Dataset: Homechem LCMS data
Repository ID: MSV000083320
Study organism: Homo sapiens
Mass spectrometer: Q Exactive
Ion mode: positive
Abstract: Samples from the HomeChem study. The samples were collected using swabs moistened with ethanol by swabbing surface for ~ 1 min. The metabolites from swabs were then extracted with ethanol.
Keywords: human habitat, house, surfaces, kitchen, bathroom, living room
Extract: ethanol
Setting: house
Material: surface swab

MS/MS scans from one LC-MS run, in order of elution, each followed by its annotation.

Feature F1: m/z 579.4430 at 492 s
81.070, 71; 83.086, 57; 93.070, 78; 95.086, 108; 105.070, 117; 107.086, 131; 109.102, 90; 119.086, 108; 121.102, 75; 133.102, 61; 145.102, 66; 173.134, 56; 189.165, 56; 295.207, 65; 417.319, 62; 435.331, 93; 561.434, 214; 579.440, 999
Composition C38H59O4+; not identified further.
Peak formulas, by exact mass: 579.440 = precursor; 561.434 = C38H57O3+ loss of H2O; 295.207 = C21H27O+; 189.165 = C14H21+; 145.102 = C11H13+; 133.102 = C10H13+; 121.102 = C9H13+; 119.086 = C9H11+; 109.102 = C8H13+; 107.086 = C8H11+; 105.070 = C8H9+; 95.086 = C7H11+; 93.070 = C7H9+; 83.086 = C6H11+; 81.070 = C6H9+

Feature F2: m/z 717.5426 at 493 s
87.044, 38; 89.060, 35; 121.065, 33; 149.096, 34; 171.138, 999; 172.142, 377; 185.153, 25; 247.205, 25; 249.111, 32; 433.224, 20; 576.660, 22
Unassigned.

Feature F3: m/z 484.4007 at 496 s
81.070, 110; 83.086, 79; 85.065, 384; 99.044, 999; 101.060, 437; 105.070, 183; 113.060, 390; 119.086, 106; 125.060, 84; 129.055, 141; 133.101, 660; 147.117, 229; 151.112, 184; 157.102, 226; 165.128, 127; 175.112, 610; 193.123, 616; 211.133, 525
Composition C28H54NO5+; not identified further.
Peak formulas, by exact mass: 211.133 = C12H19O3+; 193.123 = C12H17O2+; 175.112 = C12H15O+; 165.128 = C11H17O+; 157.102 = C12H13+; 151.112 = C10H15O+; 147.117 = C11H15+; 133.101 = C10H13+; 129.055 = C6H9O3+; 125.060 = C7H9O2+; 119.086 = C9H11+; 113.060 = C6H9O2+; 105.070 = C8H9+; 101.060 = C5H9O2+; 99.044 = C5H7O2+; 85.065 = C5H9O+; 83.086 = C6H11+; 81.070 = C6H9+

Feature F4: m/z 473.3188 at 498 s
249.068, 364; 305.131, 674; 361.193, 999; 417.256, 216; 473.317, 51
C29H46O3P+; most likely C29H45O3P as [M+H]+. No structure assigned.
Peak formulas, by exact mass: 473.317 = precursor; 417.256 = C25H38O3P+ loss of C4H8; 361.193 = C21H30O3P+; 305.131 = C17H22O3P+; 249.068 = C13H14O3P+
Chance of each structure for C29H45O3P [M+H]+: CC(C)(C)c1ccc(OP(C)(=O)Oc2ccc(C(C)(C)C)cc2C(C)(C)C)c(C(C)(C)C)c1 25%; bis(2,4-ditert-butylphenyl) methyl phosphite, COP(Oc1ccc(C(C)(C)C)cc1C(C)(C)C)Oc1ccc(C(C)(C)C)cc1C(C)(C)C 14%; Cc1cc(C(C)(C)C)c(OP(O)Oc2ccc(C(C)(C)C)cc2C(C)(C)C)c(C(C)(C)C)c1 11%; none of these 50%

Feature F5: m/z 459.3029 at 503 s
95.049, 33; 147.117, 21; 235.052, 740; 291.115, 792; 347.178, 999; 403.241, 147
C28H44O3P+; most likely C28H43O3P as [M+H]+. No structure assigned.
Peak formulas, by exact mass: 403.241 = C24H36O3P+ loss of C4H8; 347.178 = C20H28O3P+; 291.115 = C16H20O3P+; 235.052 = C12H12O3P+
Chance of each structure for C28H43O3P [M+H]+: bis(2,4-ditert-butylphenyl) hydrogen phosphite, CC(C)(C)c1ccc(OP(O)Oc2ccc(C(C)(C)C)cc2C(C)(C)C)c(C(C)(C)C)c1 49%; bis(3,5-ditert-butylphenyl) hydrogen phosphite, CC(C)(C)c1cc(OP(O)Oc2cc(C(C)(C)C)cc(C(C)(C)C)c2)cc(C(C)(C)C)c1 3%; bis(3,4-ditert-butylphenyl) hydrogen phosphite, CC(C)(C)c1ccc(OP(O)Oc2ccc(C(C)(C)C)c(C(C)(C)C)c2)cc1C(C)(C)C 3%; none of these 45%

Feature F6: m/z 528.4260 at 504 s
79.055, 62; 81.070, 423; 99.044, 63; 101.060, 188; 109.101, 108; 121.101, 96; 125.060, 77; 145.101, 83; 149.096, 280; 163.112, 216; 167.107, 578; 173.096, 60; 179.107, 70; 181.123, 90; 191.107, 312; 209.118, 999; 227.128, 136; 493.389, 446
C30H58NO6+; most likely C30H54O6 as [M+NH4]+. No structure assigned.
Peak formulas, by exact mass: 493.389 = C30H53O5+ loss of H2O + NH3; 227.128 = C12H19O4+; 209.118 = C12H17O3+; 191.107 = C12H15O2+; 181.123 = C11H17O2+; 179.107 = C11H15O2+; 173.096 = C12H13O+; 167.107 = C10H15O2+; 163.112 = C11H15O+; 149.096 = C10H13O+; 145.101 = C11H13+; 125.060 = C7H9O2+; 121.101 = C9H13+; 109.101 = C8H13+; 101.060 = C5H9O2+; 99.044 = C5H7O2+; 81.070 = C6H9+; 79.055 = C6H7+

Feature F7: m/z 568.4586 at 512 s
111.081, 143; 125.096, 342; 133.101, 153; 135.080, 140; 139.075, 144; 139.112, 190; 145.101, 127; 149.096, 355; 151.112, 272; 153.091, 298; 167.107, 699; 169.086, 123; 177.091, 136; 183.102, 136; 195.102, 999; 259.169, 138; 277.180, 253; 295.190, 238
C33H62NO6+; most likely C33H58O6 as [M+NH4]+. No structure assigned.
Peak formulas, by exact mass: 295.190 = C17H27O4+; 277.180 = C17H25O3+; 259.169 = C17H23O2+; 195.102 = C11H15O3+; 183.102 = C10H15O3+; 177.091 = C11H13O2+; 169.086 = C9H13O3+; 167.107 = C10H15O2+; 153.091 = C9H13O2+; 151.112 = C10H15O+; 149.096 = C10H13O+; 145.101 = C11H13+; 139.112 = C9H15O+; 139.075 = C8H11O2+; 135.080 = C9H11O+; 133.101 = C10H13+; 125.096 = C8H13O+; 111.081 = C7H11O+

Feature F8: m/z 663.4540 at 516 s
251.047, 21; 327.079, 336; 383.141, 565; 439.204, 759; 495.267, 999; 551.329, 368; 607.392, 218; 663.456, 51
Unknown.

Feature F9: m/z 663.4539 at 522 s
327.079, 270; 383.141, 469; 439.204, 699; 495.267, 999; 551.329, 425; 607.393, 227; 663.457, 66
Not annotated.

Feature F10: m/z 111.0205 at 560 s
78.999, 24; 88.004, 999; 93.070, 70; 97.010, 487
Unassigned.

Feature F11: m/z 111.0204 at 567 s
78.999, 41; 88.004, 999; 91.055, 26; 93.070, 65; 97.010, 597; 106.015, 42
Unknown.

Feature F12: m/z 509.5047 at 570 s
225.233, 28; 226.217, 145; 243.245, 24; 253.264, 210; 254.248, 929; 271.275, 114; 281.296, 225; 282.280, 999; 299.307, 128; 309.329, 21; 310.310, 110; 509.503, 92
C32H65N2O2+; most likely C32H64N2O2 as [M+H]+. No structure assigned.
Peak formulas, by exact mass: 509.503 = precursor; 310.310 = C20H40NO+; 299.307 = C18H39N2O+; 282.280 = C18H36NO+; 281.296 = C18H37N2+; 271.275 = C16H35N2O+; 254.248 = C16H32NO+; 253.264 = C16H33N2+; 226.217 = C14H28NO+
Chance of each structure for C32H64N2O2 [M+H]+: N-[2-(tetradecanoylamino)ethyl]hexadecanamide, CCCCCCCCCCCCCCCC(=O)NCCNC(=O)CCCCCCCCCCCCC 50%; none of these 50%
